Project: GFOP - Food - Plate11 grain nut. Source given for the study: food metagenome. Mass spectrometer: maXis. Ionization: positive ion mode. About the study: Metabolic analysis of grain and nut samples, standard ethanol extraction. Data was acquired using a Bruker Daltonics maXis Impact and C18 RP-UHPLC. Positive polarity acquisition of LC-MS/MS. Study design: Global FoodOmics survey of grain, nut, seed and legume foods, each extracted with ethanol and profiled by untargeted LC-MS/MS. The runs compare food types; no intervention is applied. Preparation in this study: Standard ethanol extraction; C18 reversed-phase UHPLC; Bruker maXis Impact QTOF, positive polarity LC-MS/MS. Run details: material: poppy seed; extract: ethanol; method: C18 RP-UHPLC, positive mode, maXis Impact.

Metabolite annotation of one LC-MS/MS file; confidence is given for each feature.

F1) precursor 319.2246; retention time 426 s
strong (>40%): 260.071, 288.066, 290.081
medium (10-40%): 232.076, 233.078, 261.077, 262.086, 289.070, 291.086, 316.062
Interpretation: Not annotated.

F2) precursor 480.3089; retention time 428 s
strong (>40%): 339.290 [C21H39O3+]
medium (10-40%): 308.294, 313.274 [C19H37O3+], 340.292
weak (<10%): 135.116 [C10H15+], 155.010 [C3H8O5P+], 173.021 [C3H10O6P+]
Interpretation: [M+H]+ of LPE 18:1, C23H46NO7P (rule-based lipid annotation).

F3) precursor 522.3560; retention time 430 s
strong (>40%): 184.073 [C5H15NO4P+]
medium (10-40%): 104.107 [C5H14NO+], 522.356 [precursor]
weak (<10%): 125.000 [C2H6O4P+], 185.077, 504.345 [C26H51NO6P+ (H2O lost)]
Interpretation: lysophosphatidylcholine; LPC 18:1; C26H52NO7P; [M+H]+. The chain is known only by its carbons and double bonds.
